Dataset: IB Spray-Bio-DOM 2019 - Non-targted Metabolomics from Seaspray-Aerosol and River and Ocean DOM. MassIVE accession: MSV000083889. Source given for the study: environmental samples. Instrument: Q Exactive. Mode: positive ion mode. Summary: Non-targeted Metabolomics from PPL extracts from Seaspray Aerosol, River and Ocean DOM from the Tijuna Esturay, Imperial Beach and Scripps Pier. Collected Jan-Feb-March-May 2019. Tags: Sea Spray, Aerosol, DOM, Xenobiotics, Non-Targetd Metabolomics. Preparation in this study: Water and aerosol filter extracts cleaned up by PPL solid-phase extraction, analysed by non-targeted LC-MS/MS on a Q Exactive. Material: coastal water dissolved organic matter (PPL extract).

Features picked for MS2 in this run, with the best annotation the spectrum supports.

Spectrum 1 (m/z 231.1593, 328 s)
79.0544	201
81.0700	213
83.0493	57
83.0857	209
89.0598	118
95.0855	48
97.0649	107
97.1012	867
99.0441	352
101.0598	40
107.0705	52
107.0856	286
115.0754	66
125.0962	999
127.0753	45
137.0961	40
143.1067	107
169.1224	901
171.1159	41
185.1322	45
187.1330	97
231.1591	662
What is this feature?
Ion formula C12H23O4+; adduct and structure open.

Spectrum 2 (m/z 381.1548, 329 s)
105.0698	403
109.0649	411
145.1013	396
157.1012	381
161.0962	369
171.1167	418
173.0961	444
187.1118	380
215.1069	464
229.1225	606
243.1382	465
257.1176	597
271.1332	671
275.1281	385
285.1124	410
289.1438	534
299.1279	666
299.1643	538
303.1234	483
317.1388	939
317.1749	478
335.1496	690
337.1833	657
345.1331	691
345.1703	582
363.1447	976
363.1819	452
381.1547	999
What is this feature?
Likely formula C19H24O8 ([M+H]+, ion C19H25O8+).

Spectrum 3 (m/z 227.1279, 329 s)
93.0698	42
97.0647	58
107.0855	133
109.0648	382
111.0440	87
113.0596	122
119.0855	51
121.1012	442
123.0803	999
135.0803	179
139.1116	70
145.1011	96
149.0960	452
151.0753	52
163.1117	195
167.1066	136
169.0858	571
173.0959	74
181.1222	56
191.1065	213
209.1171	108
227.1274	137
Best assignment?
Likely formula C12H18O4 ([M+H]+, ion C12H19O4+).

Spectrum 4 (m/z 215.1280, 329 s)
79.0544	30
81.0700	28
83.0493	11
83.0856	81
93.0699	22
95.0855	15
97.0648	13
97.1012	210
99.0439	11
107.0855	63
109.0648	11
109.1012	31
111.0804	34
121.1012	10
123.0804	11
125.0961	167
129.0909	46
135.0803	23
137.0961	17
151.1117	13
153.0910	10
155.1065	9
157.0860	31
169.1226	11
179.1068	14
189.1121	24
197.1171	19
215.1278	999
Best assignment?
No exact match. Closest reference: Azelaic acid, O=C(O)CCCCCCCC(=O)O ([M+H]+ 189.1121), shifted by +26.0157 (+C2H2). That gives C11H18O4 ([M+H]+). The link is tentative.

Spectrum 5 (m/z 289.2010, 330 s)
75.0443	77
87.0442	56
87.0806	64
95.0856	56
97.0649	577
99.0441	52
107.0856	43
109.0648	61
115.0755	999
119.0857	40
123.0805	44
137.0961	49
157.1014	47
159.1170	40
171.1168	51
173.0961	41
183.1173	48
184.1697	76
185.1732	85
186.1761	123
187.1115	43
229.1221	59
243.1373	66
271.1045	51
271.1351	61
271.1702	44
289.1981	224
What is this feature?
Ion formula C15H29O5+; adduct and structure open.

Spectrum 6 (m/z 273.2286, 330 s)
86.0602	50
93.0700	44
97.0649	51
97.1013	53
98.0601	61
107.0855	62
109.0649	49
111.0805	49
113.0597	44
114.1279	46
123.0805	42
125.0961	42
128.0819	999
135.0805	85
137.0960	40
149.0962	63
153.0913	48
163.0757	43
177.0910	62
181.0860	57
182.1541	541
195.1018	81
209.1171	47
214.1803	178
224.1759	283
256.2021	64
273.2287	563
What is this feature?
Likely formula C13H28N4O2 ([M+H]+, ion C13H29N4O2+).
Ranked candidates for C13H28N4O2 [M+H]+: 3-carbamimidamido-N-(2-methoxyheptyl)-2-methylpropanamide, CCCCCC(CNC(=O)C(C)CNC(=N)N)OC (20%); CCCCCC(CNC(=O)C(C)CNC=NN)OC (17%); something else (63%)

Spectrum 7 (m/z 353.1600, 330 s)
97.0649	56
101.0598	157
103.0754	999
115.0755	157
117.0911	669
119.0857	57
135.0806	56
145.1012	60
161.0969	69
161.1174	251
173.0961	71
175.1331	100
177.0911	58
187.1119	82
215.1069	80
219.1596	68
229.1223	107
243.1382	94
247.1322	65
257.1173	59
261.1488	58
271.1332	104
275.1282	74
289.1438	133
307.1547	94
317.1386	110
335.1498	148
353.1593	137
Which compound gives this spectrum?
Likely formula C18H24O7 ([M+H]+, ion C18H25O7+).

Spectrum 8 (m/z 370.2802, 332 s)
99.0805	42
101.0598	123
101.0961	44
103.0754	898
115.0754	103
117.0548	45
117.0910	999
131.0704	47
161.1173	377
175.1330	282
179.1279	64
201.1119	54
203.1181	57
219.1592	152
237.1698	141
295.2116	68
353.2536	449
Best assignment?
Likely formula C17H36O7 ([M+NH4]+, ion C17H40NO7+). Class: Organooxygen compounds.
Ranked candidates for C17H36O7 [M+NH4]+: CC(O)COC(C)COC(C)COC(C)COC(C)COCCO (in silico) (7%); OCCCOCCCOCCCOCCCOCCOCCCO (in silico) (3%); something else (90%)

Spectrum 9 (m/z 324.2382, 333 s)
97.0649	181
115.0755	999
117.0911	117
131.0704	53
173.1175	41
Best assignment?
Likely formula C15H30O6 ([M+NH4]+, ion C15H34NO6+).

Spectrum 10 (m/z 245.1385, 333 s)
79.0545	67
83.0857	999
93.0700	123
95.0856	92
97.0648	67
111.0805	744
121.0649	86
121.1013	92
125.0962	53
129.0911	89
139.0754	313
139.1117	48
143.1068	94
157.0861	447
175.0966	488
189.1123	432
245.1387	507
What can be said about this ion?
Ion formula C12H21O5+; adduct and structure open.

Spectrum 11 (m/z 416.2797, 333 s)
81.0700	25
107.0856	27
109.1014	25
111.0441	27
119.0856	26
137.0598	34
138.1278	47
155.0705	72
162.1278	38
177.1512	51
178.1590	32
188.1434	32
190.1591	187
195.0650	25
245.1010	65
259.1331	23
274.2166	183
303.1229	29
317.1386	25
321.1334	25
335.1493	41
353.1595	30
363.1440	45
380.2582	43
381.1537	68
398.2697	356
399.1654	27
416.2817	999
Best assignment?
Ion formula C25H38NO4+; adduct and structure open.

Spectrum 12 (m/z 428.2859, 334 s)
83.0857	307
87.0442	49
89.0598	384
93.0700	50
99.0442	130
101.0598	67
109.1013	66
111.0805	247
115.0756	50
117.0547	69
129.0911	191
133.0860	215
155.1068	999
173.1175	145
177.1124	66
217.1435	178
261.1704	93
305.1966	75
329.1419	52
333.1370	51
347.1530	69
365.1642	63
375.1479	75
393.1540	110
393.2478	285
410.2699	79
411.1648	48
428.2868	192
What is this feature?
Likely formula C19H38O9 ([M+NH4]+, ion C19H42NO9+).
